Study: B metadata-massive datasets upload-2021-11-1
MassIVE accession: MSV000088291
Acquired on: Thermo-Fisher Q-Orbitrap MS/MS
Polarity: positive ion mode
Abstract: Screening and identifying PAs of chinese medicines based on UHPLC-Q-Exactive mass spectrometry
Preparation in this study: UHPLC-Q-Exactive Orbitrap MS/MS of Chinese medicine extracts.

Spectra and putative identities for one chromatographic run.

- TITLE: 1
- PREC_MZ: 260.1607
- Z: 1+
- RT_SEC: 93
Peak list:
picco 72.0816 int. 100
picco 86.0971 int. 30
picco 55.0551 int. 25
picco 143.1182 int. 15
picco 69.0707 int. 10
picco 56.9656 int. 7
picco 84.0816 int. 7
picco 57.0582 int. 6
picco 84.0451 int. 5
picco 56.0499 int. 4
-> Likely formula C11H21N3O4 ([M+H]+, ion C11H22N3O4+).
Annotated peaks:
- 55.0551 C4H7+
- 56.0499 C3H6N+
- 69.0707 C5H9+
- 72.0816 C4H10N+
- 84.0451 C4H6NO+
- 84.0816 C5H10N+
- 86.0971 C5H12N+
- 143.1182 C7H15N2O+

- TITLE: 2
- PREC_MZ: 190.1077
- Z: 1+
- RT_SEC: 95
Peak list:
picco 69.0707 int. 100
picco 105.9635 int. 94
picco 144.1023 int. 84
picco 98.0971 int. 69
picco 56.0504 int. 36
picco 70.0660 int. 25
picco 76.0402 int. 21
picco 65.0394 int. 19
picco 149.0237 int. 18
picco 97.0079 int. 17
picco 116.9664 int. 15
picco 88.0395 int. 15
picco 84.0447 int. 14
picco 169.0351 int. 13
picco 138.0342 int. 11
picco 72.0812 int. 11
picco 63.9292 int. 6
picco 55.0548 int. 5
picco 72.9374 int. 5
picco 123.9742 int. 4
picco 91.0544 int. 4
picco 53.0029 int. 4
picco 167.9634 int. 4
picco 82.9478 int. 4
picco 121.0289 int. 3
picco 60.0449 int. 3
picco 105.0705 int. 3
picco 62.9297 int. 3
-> The ion is C8H16NO4+. Likely class: Carboxylic acids and derivatives.
Annotated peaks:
- 55.0548 C4H7+
- 56.0504 C3H6N+
- 65.0394 C5H5+
- 69.0707 C5H9+
- 70.0660 C4H8N+
- 72.0812 C4H10N+
- 76.0402 C2H6NO2+
- 84.0447 C4H6NO+
- 88.0395 C3H6NO2+
- 91.0544 C7H7+ loss of CH9NO4
- 98.0971 C6H12N+ loss of C2H4O4
- 144.1023 C7H14NO2+ loss of CH2O2

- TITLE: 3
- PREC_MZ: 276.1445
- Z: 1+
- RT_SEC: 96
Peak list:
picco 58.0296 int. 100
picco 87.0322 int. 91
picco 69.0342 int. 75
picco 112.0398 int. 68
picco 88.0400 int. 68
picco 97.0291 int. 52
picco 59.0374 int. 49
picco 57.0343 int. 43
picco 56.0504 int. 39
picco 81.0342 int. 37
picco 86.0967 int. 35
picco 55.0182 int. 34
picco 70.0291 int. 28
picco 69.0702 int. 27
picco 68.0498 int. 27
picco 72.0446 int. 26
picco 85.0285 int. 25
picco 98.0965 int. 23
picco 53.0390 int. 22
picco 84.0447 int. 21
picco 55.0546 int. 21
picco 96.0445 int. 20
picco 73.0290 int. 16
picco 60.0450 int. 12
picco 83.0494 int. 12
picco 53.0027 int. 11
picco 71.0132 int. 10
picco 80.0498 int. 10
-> The ion is C12H22NO6+. Likely class: Carboxylic acids and derivatives.
Possible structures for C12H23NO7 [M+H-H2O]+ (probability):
- CC(C)CC(NC(C=O)C(O)C(O)C(O)CO)C(=O)O (0.07)
- CCC(C)C(NC(C=O)C(O)C(O)C(O)CO)C(=O)O (in silico) (0.05)
- other (0.88)
Annotated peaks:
- 53.0027 C3HO+
- 53.0390 C4H5+
- 55.0182 C3H3O+
- 55.0546 C4H7+
- 56.0504 C3H6N+
- 57.0343 C3H5O+
- 58.0296 C2H4NO+
- 60.0450 C2H6NO+
- 68.0498 C4H6N+
- 69.0342 C4H5O+
- 69.0702 C5H9+
- 70.0291 C3H4NO+
- 71.0132 C3H3O2+
- 72.0446 C3H6NO+
- 73.0290 C3H5O2+
- 80.0498 C5H6N+
- 81.0342 C5H5O+
- 83.0494 C5H7O+
- 84.0447 C4H6NO+
- 85.0285 C4H5O2+
- 86.0967 C5H12N+
- 88.0400 C3H6NO2+
- 96.0445 C5H6NO+
- 97.0291 C5H5O2+
- 98.0965 C6H12N+
- 112.0398 C5H6NO2+

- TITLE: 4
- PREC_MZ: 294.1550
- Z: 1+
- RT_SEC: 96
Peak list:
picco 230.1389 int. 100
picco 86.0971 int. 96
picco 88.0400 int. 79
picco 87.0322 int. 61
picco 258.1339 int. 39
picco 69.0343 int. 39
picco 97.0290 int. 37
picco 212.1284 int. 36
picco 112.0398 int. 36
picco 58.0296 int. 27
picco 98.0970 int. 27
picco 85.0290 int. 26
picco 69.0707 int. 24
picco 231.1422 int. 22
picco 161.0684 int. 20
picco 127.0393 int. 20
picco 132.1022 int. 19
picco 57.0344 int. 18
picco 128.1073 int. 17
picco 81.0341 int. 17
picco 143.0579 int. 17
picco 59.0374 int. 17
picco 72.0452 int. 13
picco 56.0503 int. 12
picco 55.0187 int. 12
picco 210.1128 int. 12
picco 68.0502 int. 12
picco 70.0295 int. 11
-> Likely formula C12H23NO7 ([M+H]+, ion C12H24NO7+).
Possible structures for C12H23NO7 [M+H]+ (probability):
- CC(C)CC(NC(C=O)C(O)C(O)C(O)CO)C(=O)O (0.15)
- CCC(C)C(NC(C=O)C(O)C(O)C(O)CO)C(=O)O (in silico) (0.05)
- other (0.80)
Annotated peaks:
- 55.0187 C3H3O+
- 56.0503 C3H6N+
- 57.0344 C3H5O+
- 58.0296 C2H4NO+
- 68.0502 C4H6N+
- 69.0343 C4H5O+
- 69.0707 C5H9+
- 70.0295 C3H4NO+
- 72.0452 C3H6NO+
- 81.0341 C5H5O+
- 85.0290 C4H5O2+
- 86.0971 C5H12N+
- 88.0400 C3H6NO2+
- 97.0290 C5H5O2+
- 98.0970 C6H12N+
- 112.0398 C5H6NO2+
- 127.0393 C6H7O3+
- 128.1073 C7H14NO+
- 132.1022 C6H14NO2+
- 210.1128 C11H16NO3+ loss of CH8O4
- 212.1284 C11H18NO3+ loss of CH6O4
- 230.1389 C11H20NO4+ loss of CH2O2 + H2O
- 258.1339 C12H20NO5+ loss of 2 H2O

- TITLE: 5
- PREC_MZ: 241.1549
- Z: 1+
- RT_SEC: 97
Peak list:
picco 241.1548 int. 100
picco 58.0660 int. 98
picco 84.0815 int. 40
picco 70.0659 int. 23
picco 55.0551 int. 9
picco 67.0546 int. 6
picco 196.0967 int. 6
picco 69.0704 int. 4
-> The ion is C12H21N2O3+. Likely class: Carboxylic acids and derivatives.
Possible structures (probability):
- N,N-dimethyl-prolyl-proline, C[N+]1(C)CCCC1C(=O)N1CCCC1C(=O)O as [M]+ (0.30)
- CN(C)CCC=CC(=O)N1CCCC1C(=O)O as [M+H]+ (in silico) (0.03)
- other (0.67)
Annotated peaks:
- 55.0551 C4H7+
- 58.0660 C3H8N+
- 67.0546 C5H7+
- 70.0659 C4H8N+
- 84.0815 C5H10N+
- 196.0967 C10H14NO3+ loss of C2H7N
- 241.1548 precursor

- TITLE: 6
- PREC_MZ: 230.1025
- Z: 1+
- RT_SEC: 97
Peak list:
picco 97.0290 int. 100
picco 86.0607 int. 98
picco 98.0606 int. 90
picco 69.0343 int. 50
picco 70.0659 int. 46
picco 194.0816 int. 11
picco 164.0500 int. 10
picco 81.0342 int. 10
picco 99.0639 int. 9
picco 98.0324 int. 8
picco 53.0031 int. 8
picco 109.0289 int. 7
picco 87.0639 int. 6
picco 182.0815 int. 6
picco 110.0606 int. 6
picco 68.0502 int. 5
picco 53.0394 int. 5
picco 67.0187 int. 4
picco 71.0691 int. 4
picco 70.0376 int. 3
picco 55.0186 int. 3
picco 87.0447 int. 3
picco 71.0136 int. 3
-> The ion is C10H16NO5+.
Possible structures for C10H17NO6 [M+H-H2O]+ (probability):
- 1-[(2,3,4,5-tetrahydroxyoxan-2-yl)methyl]pyrrolidin-2-one, O=C1CCCN1CC1(O)OCC(O)C(O)C1O (0.21)
- O=C1CCCN1CC1(O)OC(CO)C(O)C1O (in silico) (0.08)
- other (0.71)
Annotated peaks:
- 53.0031 C3HO+
- 53.0394 C4H5+
- 67.0187 C4H3O+
- 68.0502 C4H6N+
- 69.0343 C4H5O+
- 70.0659 C4H8N+
- 81.0342 C5H5O+
- 86.0607 C4H8NO+
- 97.0290 C5H5O2+
- 98.0606 C5H8NO+
- 109.0289 C6H5O2+
- 110.0606 C6H8NO+
- 182.0815 C9H12NO3+ loss of CH4O2
- 194.0816 C10H12NO3+ loss of 2 H2O

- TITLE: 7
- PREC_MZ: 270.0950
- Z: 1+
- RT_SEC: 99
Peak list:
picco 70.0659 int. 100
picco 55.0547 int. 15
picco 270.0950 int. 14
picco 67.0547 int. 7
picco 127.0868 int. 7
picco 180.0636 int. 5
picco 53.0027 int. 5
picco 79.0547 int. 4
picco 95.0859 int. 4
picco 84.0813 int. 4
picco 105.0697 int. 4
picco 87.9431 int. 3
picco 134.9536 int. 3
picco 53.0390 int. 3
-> The ion is C10H17NNaO6+. Another ion of the same compound would help confirm this.
Annotated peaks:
- 53.0027 C3HO+
- 55.0547 C4H7+
- 67.0547 C5H7+
- 70.0659 C4H8N+
- 79.0547 C6H7+
- 95.0859 C7H11+
- 180.0636 C7H11NNaO3+ loss of C3H6O3
- 270.0950 precursor

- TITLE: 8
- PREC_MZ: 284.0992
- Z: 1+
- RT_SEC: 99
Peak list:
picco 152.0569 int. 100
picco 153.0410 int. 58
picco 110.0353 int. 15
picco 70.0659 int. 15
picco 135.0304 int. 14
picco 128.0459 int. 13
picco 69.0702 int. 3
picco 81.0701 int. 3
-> Likely formula C10H13N5O5 ([M+H]+, ion C10H14N5O5+). Likely class: Purine nucleosides.
Possible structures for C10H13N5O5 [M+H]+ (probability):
- Guanosine, Nc1nc2c(ncn2C2OC(CO)C(O)C2O)c(=O)[nH]1 (0.42)
- other (0.58)
Annotated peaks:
- 70.0659 C4H8N+
- 110.0353 C4H4N3O+
- 128.0459 C4H6N3O2+
- 135.0304 C5H3N4O+
- 152.0569 C5H6N5O+
- 153.0410 C5H5N4O2+

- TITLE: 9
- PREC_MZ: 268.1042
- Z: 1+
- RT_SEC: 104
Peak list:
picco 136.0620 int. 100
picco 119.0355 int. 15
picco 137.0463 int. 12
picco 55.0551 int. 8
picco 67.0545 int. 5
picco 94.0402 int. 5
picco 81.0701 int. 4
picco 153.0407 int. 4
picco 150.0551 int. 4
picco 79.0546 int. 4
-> [M+H]+ of C10H13N5O4. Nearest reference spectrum Adenosine, OC1C(CO)OC(n2cnc3c(N)ncnc32)C1O; the fit is partial, so an isomer is as likely. (Nucleosides, nucleotides, and analogues / Purine nucleosides).
Annotated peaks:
- 94.0402 C4H4N3+
- 119.0355 C5H3N4+
- 136.0620 C5H6N5+
- 137.0463 C5H5N4O+

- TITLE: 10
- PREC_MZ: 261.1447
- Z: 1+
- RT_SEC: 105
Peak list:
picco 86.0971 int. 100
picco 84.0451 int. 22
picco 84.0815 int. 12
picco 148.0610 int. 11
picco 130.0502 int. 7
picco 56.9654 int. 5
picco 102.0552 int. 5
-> Level 3: C11H20N2O5 | [M+H]+ | Leu-Glu or isomer | CC(C)CC(N)C(=O)NC(CCC(=O)O)C(=O)O The spectrum does not separate it from Isoleucylglutamate (CCC(C)C(N)C(=O)NC(CCC(=O)O)C(=O)O). Class: Carboxylic acids and derivatives.
Annotated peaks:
- 84.0451 C4H6NO+
- 84.0815 C5H10N+
- 86.0971 C5H12N+
- 102.0552 C4H8NO2+
- 130.0502 C5H8NO3+
- 148.0610 C5H10NO4+

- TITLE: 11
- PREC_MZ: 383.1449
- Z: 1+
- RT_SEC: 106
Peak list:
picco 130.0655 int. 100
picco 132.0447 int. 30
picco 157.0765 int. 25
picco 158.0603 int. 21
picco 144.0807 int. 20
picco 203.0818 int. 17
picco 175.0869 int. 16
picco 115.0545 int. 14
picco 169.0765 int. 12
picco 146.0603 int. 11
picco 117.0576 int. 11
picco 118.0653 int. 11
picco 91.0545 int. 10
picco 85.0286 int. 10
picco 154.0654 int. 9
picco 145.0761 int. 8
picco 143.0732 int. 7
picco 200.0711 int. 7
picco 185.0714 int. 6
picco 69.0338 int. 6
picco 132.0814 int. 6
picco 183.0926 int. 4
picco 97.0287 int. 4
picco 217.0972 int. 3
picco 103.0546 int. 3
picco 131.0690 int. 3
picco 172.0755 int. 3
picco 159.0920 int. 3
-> Likely formula C17H22N2O8 ([M+H]+, ion C17H23N2O8+).
Possible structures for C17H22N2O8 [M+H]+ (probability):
- NC(C(=O)O)C(O)c1cn(C2OC(CO)C(O)C(O)C2O)c2ccccc12 (in silico) (0.07)
- O=C(O)C(Cc1c[nH]c2ccccc12)NC(=O)C(O)C(O)C(O)C(O)CO (0.04)
- NC(Cc1c(C2(O)OC(CO)C(O)C(O)C2O)[nH]c2ccccc12)C(=O)O (0.03)
- other (0.86)
Annotated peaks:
- 69.0338 C4H5O+
- 85.0286 C4H5O2+
- 91.0545 C7H7+
- 115.0545 C9H7+
- 117.0576 C8H7N+•
- 118.0653 C8H8N+
- 130.0655 C9H8N+
- 132.0447 C8H6NO+
- 132.0814 C9H10N+
- 144.0807 C10H10N+
- 145.0761 C9H9N2+
- 146.0603 C9H8NO+
- 154.0654 C11H8N+
- 157.0765 C10H9N2+
- 158.0603 C10H8NO+
- 169.0765 C11H9N2+
- 175.0869 C10H11N2O+
- 183.0926 C12H11N2+
- 185.0714 C11H9N2O+
- 200.0711 C12H10NO2+
- 203.0818 C11H11N2O2+

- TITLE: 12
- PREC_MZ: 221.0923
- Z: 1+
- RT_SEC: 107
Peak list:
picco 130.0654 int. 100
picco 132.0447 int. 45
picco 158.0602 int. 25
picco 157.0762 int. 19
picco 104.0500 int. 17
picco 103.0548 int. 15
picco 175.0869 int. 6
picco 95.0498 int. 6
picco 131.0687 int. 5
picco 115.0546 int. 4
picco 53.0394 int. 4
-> Likely formula C11H12N2O3 ([M+H]+, ion C11H13N2O3+). Likely class: Indoles and derivatives.
Possible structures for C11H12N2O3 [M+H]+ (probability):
- Oxindolylalanine, NC(CC1C(=O)Nc2ccccc21)C(=O)O (0.39)
- 2-amino-3-(3-hydroxyindol-3-yl)propanoic acid, NC(CC1(O)C=Nc2ccccc21)C(=O)O (0.05)
- 2-(3-amino-2-oxo-3,4-dihydro-1H-quinolin-4-yl)acetic acid, NC1C(=O)Nc2ccccc2C1CC(=O)O (0.04)
- NC1CC2(O)C(O)c3ccccc3N2C1=O (in silico) (0.03)
- other (0.49)
Annotated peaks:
- 95.0498 C6H7O+
- 103.0548 C8H7+
- 104.0500 C7H6N+
- 130.0654 C9H8N+ loss of C2H5NO3
- 132.0447 C8H6NO+ loss of C3H7NO2
- 157.0762 C10H9N2+ loss of CH2O2 + H2O
- 158.0602 C10H8NO+ loss of CH5NO2
- 175.0869 C10H11N2O+ loss of CH2O2

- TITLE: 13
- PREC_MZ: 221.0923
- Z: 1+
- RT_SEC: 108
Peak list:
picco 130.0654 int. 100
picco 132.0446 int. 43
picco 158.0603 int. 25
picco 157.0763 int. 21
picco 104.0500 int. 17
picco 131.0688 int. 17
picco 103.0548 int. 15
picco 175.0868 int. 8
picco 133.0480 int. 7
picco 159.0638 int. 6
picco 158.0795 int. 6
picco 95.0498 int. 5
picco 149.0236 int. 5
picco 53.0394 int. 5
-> Likely formula C11H12N2O3 ([M+H]+, ion C11H13N2O3+). Likely class: Indoles and derivatives.
Possible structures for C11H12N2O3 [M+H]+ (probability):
- Oxindolylalanine, NC(CC1C(=O)Nc2ccccc21)C(=O)O (0.39)
- 2-amino-3-(3-hydroxyindol-3-yl)propanoic acid, NC(CC1(O)C=Nc2ccccc21)C(=O)O (0.05)
- 2-(3-amino-2-oxo-3,4-dihydro-1H-quinolin-4-yl)acetic acid, NC1C(=O)Nc2ccccc2C1CC(=O)O (0.04)
- NC1CC2(O)C(O)c3ccccc3N2C1=O (in silico) (0.03)
- other (0.49)
Annotated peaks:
- 53.0394 C4H5+
- 95.0498 C6H7O+
- 103.0548 C8H7+
- 104.0500 C7H6N+
- 130.0654 C9H8N+ loss of C2H5NO3
- 132.0446 C8H6NO+ loss of C3H7NO2
- 149.0236 C8H5O3+ loss of C3H8N2
- 157.0763 C10H9N2+ loss of CH2O2 + H2O
- 158.0603 C10H8NO+ loss of CH5NO2
- 175.0868 C10H11N2O+ loss of CH2O2

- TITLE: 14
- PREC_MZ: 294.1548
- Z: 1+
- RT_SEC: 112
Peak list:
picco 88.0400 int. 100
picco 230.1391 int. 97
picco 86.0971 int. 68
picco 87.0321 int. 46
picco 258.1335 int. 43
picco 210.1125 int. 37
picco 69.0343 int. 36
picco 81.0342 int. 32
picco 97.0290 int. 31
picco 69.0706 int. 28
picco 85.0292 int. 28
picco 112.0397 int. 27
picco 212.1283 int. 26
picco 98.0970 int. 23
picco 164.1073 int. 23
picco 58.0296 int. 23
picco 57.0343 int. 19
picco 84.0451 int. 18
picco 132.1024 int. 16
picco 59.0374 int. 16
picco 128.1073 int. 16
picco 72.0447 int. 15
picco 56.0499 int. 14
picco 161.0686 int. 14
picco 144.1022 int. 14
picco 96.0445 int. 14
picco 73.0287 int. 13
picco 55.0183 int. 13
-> Likely formula C12H23NO7 ([M+H]+, ion C12H24NO7+).
Possible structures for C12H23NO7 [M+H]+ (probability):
- CC(C)CC(NC(C=O)C(O)C(O)C(O)CO)C(=O)O (0.15)
- CCC(C)C(NC(C=O)C(O)C(O)C(O)CO)C(=O)O (in silico) (0.05)
- other (0.80)
Annotated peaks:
- 55.0183 C3H3O+
- 56.0499 C3H6N+
- 57.0343 C3H5O+
- 58.0296 C2H4NO+
- 69.0343 C4H5O+
- 69.0706 C5H9+
- 72.0447 C3H6NO+
- 73.0287 C3H5O2+
- 81.0342 C5H5O+
- 84.0451 C4H6NO+
- 85.0292 C4H5O2+
- 86.0971 C5H12N+
- 88.0400 C3H6NO2+
- 96.0445 C5H6NO+
- 97.0290 C5H5O2+
- 98.0970 C6H12N+
- 112.0397 C5H6NO2+
- 128.1073 C7H14NO+
- 132.1024 C6H14NO2+
- 144.1022 C7H14NO2+
- 164.1073 C10H14NO+
- 210.1125 C11H16NO3+ loss of CH8O4
- 212.1283 C11H18NO3+ loss of CH6O4
- 230.1391 C11H20NO4+ loss of CH2O2 + H2O
- 258.1335 C12H20NO5+ loss of 2 H2O

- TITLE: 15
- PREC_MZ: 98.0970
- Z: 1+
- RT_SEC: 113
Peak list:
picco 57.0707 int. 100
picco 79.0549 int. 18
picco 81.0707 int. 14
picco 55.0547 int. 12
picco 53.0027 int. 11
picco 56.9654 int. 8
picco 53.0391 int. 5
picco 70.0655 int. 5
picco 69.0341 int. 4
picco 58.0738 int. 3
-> The ion is C6H12N+.
Annotated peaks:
- 53.0391 C4H5+ loss of C2H7N
- 55.0547 C4H7+ loss of C2H5N
- 57.0707 C4H9+ loss of C2H3N
- 70.0655 C4H8N+ loss of C2H4
- 81.0707 C6H9+ loss of NH3

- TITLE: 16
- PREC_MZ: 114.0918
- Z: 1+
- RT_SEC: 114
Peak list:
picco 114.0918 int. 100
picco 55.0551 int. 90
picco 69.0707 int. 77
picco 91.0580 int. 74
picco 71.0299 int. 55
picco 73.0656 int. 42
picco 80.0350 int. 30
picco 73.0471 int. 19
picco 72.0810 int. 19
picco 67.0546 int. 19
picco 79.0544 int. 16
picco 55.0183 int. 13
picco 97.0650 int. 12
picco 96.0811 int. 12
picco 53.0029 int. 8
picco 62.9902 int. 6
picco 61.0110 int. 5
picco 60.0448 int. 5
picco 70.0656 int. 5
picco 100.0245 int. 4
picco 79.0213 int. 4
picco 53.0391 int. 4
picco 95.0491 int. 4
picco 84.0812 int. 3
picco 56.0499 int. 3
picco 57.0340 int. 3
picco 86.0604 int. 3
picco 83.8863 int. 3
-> The ion is C6H12NO+.
Annotated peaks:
- 53.0029 C3HO+ loss of C3H11N
- 53.0391 C4H5+ loss of C2H7NO
- 55.0183 C3H3O+ loss of C3H9N
- 55.0551 C4H7+ loss of C2H5NO
- 60.0448 C2H6NO+ loss of C4H6
- 67.0546 C5H7+ loss of CH5NO
- 69.0707 C5H9+ loss of CH3NO
- 70.0656 C4H8N+ loss of C2H4O
- 72.0810 C4H10N+ loss of C2H2O
- 73.0656 C4H9O+ loss of C2H3N
- 79.0544 C6H7+ loss of H2O + NH3
- 96.0811 C6H10N+ loss of H2O
- 97.0650 C6H9O+ loss of NH3
- 114.0918 precursor

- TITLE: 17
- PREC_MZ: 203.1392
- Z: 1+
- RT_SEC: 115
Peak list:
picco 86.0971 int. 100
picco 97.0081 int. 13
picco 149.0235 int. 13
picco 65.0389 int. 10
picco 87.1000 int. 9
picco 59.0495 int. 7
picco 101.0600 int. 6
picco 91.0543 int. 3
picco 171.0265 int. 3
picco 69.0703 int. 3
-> The ion is C9H19N2O3+. Likely class: Carboxylic acids and derivatives.
Possible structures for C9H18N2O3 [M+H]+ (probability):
- Leu-ala, CC(C)CC(N)C(=O)NC(C)C(=O)O (0.12)
- Ala-Ile, CCC(C)C(NC(=O)C(C)N)C(=O)O (0.06)
- 2-(3-aminopropanoylamino)-3-methylpentanoic acid, CCC(C)C(NC(=O)CCN)C(=O)O (0.05)
- other (0.77)
Annotated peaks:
- 59.0495 C3H7O+
- 65.0389 C5H5+
- 86.0971 C5H12N+
- 101.0600 C5H9O2+

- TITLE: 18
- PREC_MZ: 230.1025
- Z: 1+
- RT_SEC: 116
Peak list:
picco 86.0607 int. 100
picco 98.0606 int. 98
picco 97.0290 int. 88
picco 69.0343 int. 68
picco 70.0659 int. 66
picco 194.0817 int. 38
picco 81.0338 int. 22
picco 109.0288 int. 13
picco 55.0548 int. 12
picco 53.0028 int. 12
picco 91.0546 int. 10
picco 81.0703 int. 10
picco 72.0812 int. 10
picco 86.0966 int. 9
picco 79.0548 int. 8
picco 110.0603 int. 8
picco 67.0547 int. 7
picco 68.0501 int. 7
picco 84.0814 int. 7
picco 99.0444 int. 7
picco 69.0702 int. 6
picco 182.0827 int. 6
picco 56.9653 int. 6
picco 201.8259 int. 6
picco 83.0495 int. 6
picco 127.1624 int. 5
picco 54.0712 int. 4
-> The ion is C10H16NO5+.
Possible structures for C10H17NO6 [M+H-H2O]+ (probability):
- 1-[(2,3,4,5-tetrahydroxyoxan-2-yl)methyl]pyrrolidin-2-one, O=C1CCCN1CC1(O)OCC(O)C(O)C1O (0.21)
- O=C1CCCN1CC1(O)OC(CO)C(O)C1O (in silico) (0.08)
- other (0.71)
Annotated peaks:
- 53.0028 C3HO+
- 55.0548 C4H7+
- 67.0547 C5H7+
- 68.0501 C4H6N+
- 69.0343 C4H5O+
- 69.0702 C5H9+
- 70.0659 C4H8N+
- 72.0812 C4H10N+
- 79.0548 C6H7+
- 81.0338 C5H5O+
- 81.0703 C6H9+
- 83.0495 C5H7O+
- 84.0814 C5H10N+
- 86.0607 C4H8NO+
- 86.0966 C5H12N+
- 91.0546 C7H7+
- 97.0290 C5H5O2+
- 98.0606 C5H8NO+
- 99.0444 C5H7O2+
- 109.0288 C6H5O2+
- 110.0603 C6H8NO+
- 194.0817 C10H12NO3+ loss of 2 H2O

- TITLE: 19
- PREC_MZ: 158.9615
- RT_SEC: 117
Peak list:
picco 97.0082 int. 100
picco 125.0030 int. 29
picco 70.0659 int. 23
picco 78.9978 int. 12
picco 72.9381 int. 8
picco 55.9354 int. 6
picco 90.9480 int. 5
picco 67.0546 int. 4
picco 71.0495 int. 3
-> Unassigned.

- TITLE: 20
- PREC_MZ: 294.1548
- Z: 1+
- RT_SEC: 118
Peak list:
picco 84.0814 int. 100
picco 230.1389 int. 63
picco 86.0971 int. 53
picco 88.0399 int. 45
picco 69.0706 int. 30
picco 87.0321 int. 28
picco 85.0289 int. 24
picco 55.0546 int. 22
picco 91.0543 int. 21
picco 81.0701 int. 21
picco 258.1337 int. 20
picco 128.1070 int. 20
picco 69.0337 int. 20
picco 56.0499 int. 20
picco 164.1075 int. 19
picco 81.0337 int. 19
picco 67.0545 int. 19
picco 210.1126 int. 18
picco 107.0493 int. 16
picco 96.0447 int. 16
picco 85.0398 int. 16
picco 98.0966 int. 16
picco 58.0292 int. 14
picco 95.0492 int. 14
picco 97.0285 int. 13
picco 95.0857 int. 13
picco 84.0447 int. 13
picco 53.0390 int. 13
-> Likely formula C12H23NO7 ([M+H]+, ion C12H24NO7+).
Possible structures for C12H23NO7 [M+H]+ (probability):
- CC(C)CC(NC(C=O)C(O)C(O)C(O)CO)C(=O)O (0.14)
- CC(C)(C)C(N)C(=O)OCC(=O)C(O)C(O)C(O)CO (0.11)
- CCC(C)C(NC(C=O)C(O)C(O)C(O)CO)C(=O)O (in silico) (0.05)
- other (0.70)
Annotated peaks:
- 53.0390 C4H5+
- 55.0546 C4H7+
- 56.0499 C3H6N+
- 58.0292 C2H4NO+
- 67.0545 C5H7+
- 69.0337 C4H5O+
- 69.0706 C5H9+
- 81.0337 C5H5O+
- 81.0701 C6H9+
- 84.0447 C4H6NO+
- 84.0814 C5H10N+
- 85.0289 C4H5O2+
- 86.0971 C5H12N+
- 88.0399 C3H6NO2+
- 91.0543 C7H7+
- 95.0492 C6H7O+
- 95.0857 C7H11+
- 96.0447 C5H6NO+
- 97.0285 C5H5O2+
- 98.0966 C6H12N+
- 107.0493 C7H7O+
- 128.1070 C7H14NO+
- 164.1075 C10H14NO+
- 210.1126 C11H16NO3+ loss of CH8O4
- 230.1389 C11H20NO4+ loss of CH2O2 + H2O
- 258.1337 C12H20NO5+ loss of 2 H2O

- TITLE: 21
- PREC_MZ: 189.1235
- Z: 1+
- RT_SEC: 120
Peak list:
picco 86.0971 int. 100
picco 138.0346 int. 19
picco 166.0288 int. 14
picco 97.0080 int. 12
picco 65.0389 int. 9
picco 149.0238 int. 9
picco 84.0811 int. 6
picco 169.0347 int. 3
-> Likely formula C8H16N2O3 ([M+H]+, ion C8H17N2O3+). Likely class: Carboxylic acids and derivatives.
Annotated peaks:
- 65.0389 C5H5+
- 84.0811 C5H10N+
- 86.0971 C5H12N+

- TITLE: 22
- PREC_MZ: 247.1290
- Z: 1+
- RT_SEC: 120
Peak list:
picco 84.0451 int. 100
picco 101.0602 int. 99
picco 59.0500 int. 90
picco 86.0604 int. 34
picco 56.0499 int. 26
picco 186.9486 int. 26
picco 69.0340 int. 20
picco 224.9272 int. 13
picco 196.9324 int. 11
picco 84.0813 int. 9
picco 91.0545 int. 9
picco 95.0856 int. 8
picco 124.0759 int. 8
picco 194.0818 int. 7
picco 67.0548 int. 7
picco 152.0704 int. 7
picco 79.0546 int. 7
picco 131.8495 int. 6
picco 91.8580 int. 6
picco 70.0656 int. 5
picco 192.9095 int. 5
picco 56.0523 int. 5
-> The ion is C10H19N2O5+. Likely class: Carboxylic acids and derivatives.
Annotated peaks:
- 56.0499 C3H6N+
- 59.0500 C3H7O+
- 67.0548 C5H7+
- 69.0340 C4H5O+
- 70.0656 C4H8N+
- 79.0546 C6H7+
- 84.0451 C4H6NO+
- 84.0813 C5H10N+
- 86.0604 C4H8NO+
- 91.0545 C7H7+
- 95.0856 C7H11+
- 101.0602 C5H9O2+
- 124.0759 C7H10NO+
- 152.0704 C8H10NO2+ loss of C2H9NO3
- 194.0818 C10H12NO3+ loss of 2 H2O + NH3
